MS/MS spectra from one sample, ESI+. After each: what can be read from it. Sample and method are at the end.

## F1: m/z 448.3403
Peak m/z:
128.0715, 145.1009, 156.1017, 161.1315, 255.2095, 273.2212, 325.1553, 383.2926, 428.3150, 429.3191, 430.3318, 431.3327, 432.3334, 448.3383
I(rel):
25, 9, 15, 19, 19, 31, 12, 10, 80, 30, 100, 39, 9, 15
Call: Composition C27H46NO4+; not identified further. Retention time: 340 s.
Peaks: 128.0715: C6H10NO2+; 145.1009: C11H13+; 156.1017: C8H14NO2+; 161.1315: C12H17+; 255.2095: C19H27+; 273.2212: C19H29O+; 383.2926: C26H39O2+ (loss of CH7NO2); 430.3318: C27H44NO3+ (loss of H2O); 448.3383: precursor

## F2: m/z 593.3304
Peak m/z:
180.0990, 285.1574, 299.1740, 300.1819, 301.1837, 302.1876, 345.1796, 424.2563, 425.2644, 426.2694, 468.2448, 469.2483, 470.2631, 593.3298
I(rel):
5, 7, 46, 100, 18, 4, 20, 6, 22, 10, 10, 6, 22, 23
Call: Likely formula C33H44N4O6 ([M+H]+, ion C33H45N4O6+). Likely class: Tetrapyrroles and derivatives. Retention time: 345 s.
Ranked candidates for C33H44N4O6 [M+H]+: Urobilinogen, CCC1=C(C)C(Cc2[nH]c(Cc3[nH]c(CC4NC(=O)C(C)=C4CC)c(C)c3CCC(=O)O)c(CCC(=O)O)c2C)NC1=O 0.49; CCC=C(C)C(Cc1[nH]c(C=C2N=C(CC3NC(=O)C(C)=C3CC)C(C)=C2CCC(=O)O)c(CCC(=O)O)c1C)NC=O 0.04; other 0.47
Peaks: 180.0990: C5H14N3O4+; 300.1819: C15H26NO5+; 468.2448: C26H34N3O5+; 470.2631: C26H36N3O5+; 593.3298: precursor

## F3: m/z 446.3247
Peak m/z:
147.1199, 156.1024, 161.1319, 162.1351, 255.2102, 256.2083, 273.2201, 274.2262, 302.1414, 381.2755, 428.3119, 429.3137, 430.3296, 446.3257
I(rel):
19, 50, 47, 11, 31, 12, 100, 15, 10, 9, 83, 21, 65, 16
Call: Composition C27H44NO4+; not identified further. Likely class: Steroids and steroid derivatives. Retention time: 348 s.
Peaks: 156.1024: C8H14NO2+; 161.1319: C12H17+; 255.2102: C19H27+; 256.2083: C18H26N+; 273.2201: C19H29O+; 381.2755: C26H37O2+ (loss of CH7NO2); 428.3119: C27H42NO3+ (loss of H2O); 446.3257: precursor

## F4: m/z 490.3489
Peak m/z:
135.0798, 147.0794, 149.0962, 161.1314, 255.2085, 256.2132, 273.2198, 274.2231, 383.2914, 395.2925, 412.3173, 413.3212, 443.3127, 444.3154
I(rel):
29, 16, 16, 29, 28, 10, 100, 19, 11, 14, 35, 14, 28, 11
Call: Likely formula C29H47NO5 ([M+H]+, ion C29H48NO5+). Retention time: 354 s.
Ranked candidates for C29H47NO5 [M+H]+: CC(=O)OC1CC(CO)CNC12OC1CC3C4CCC5CC(O)CCC5(C)C4CCC3(C)C1C2C (in silico) 0.10; other 0.90
Peaks: 135.0798: C9H11O+; 147.0794: C10H11O+; 149.0962: C10H13O+; 161.1314: C12H17+; 255.2085: C19H27+; 273.2198: C19H29O+; 383.2914: C26H39O2+; 395.2925: C27H39O2+ (loss of C2H9NO3); 443.3127: C28H43O4+ (loss of CH5NO)

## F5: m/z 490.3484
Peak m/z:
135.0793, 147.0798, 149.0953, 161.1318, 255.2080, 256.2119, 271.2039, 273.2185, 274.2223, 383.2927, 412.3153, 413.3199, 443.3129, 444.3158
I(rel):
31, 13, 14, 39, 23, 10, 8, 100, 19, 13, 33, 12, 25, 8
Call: Composition C29H48NO5+; not identified further. Retention time: 355 s.
Peaks: 135.0793: C9H11O+; 147.0798: C10H11O+; 149.0953: C10H13O+; 161.1318: C12H17+; 255.2080: C19H27+; 271.2039: C19H27O+; 273.2185: C19H29O+; 383.2927: C26H39O2+; 443.3129: C28H43O4+ (loss of CH5NO)

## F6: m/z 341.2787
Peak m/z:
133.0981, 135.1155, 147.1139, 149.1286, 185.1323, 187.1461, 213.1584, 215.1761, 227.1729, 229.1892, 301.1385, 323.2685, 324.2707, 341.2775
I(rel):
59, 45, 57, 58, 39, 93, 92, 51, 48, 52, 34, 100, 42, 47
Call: Level 4: C19H37N2O3+. Retention time: 601 s.
Peaks: 133.0981: C5H13N2O2+; 135.1155: C10H15+; 147.1139: C6H15N2O2+; 149.1286: C6H17N2O2+; 185.1323: C14H17+; 213.1584: C11H21N2O2+; 215.1761: C11H23N2O2+; 227.1729: C12H23N2O2+; 229.1892: C12H25N2O2+; 323.2685: C19H35N2O2+ (loss of H2O); 341.2775: precursor

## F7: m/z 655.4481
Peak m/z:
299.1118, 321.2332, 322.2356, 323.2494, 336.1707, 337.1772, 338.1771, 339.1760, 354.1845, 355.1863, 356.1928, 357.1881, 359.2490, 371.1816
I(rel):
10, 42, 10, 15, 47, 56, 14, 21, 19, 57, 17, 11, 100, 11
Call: No annotation. Retention time: 632 s.

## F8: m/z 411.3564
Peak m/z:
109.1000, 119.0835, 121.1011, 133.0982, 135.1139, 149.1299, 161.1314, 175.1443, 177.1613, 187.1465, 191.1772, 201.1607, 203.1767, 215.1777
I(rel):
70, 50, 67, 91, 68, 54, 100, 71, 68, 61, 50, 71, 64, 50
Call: Ion C24H47N2O3+; neutral C24H46N2O3, RDBE 3; structure open. Retention time: 717 s.
Peaks: 109.1000: C8H13+; 119.0835: C4H11N2O2+; 121.1011: C9H13+; 133.0982: C5H13N2O2+; 135.1139: C5H15N2O2+; 149.1299: C6H17N2O2+; 161.1314: C12H17+; 175.1443: C8H19N2O2+; 177.1613: C8H21N2O2+; 187.1465: C14H19+; 191.1772: C9H23N2O2+; 201.1607: C10H21N2O2+; 203.1767: C10H23N2O2+

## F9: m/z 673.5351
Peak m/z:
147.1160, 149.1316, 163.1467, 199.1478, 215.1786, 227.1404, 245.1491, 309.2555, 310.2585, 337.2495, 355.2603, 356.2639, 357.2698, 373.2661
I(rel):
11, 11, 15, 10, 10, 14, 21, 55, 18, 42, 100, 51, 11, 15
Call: Likely formula C42H72O6 ([M+H]+, ion C42H73O6+). Retention time: 833 s.
Ranked candidates for C42H72O6 [M+H]+: CCCCCCC(O)CCCCCCCCCCC(=O)OC1CCC2(C)C(CCC3C2CC(=O)C2(C)C(C(C)CCC(=O)O)CCC32)C1 (in silico) 0.09; CCCCCCCCC=CCCCCCCCC(=O)OC1CCC2(C)C(C1)CC(O)C1C2CC(O)C2(C)C(C(C)CCC(=O)O)CCC12 0.07; other 0.84
Peaks: 147.1160: C11H15+; 149.1316: C11H17+; 163.1467: C12H19+; 199.1478: C15H19+; 215.1786: C16H23+; 227.1404: C16H19O+; 309.2555: C23H33+; 337.2495: C24H33O+; 355.2603: C24H35O2+

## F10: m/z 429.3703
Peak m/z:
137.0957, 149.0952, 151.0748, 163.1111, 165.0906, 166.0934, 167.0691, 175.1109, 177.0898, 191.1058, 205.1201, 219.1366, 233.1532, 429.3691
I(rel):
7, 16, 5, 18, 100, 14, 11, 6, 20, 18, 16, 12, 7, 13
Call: Composition C29H49O2+; not identified further. Likely class: Prenol lipids. Retention time: 865 s.
Ranked candidates: Cc1c(C)c2c(c(C)c1O)C=CC(C)(CCCC(C)CCCC(C)CCCC(C)C)O2 as [M+H]+ 0.12; Tocopherylquinone, CC1=C(C)C(=O)C(CCC(C)(O)CCCC(C)CCCC(C)CCCC(C)C)=C(C)C1=O as [M+H-H2O]+ 0.09; Cc1c(C)c2c(c(C)c1O)CCC(C)(CCCC(C)CCCC(C)CCCC(C)(C)O)O2 as [M+H-H2O]+ 0.04; 13-hydroxy-alpha-tocopherol, Cc1c(C)c2c(c(C)c1O)CCC(C)(CCCC(C)CCCC(C)CCCC(C)CO)O2 as [M+H-H2O]+ 0.03; other 0.72
Peaks: 137.0957: C9H13O+; 149.0952: C10H13O+; 151.0748: C9H11O2+; 163.1111: C11H15O+; 165.0906: C10H13O2+; 175.1109: C12H15O+; 177.0898: C11H13O2+; 191.1058: C12H15O2+; 205.1201: C13H17O2+; 219.1366: C14H19O2+; 233.1532: C15H21O2+; 429.3691: precursor

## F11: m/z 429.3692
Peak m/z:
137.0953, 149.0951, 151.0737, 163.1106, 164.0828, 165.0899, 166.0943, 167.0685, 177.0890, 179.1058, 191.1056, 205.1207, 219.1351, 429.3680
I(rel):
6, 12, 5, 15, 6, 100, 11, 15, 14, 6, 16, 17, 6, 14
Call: Composition C29H49O2+; not identified further. Likely class: Prenol lipids. Retention time: 866 s.
Ranked candidates for C29H48O2 [M+H]+: Cc1c(C)c2c(c(C)c1O)CCC(C)(C=CCC(C)CCCC(C)CCCC(C)C)O2 0.26; other 0.74
Peaks: 137.0953: C9H13O+; 149.0951: C10H13O+; 151.0737: C9H11O2+; 163.1106: C11H15O+; 165.0899: C10H13O2+; 177.0890: C11H13O2+; 179.1058: C11H15O2+; 191.1056: C12H15O2+; 205.1207: C13H17O2+; 429.3680: precursor

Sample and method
Organism: Homo sapiens
Instrument: maXis
Study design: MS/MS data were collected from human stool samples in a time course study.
Method: maXis instrument, MS/MS
Material: stool
Title: Human Stool Study from Human Stool
Accession: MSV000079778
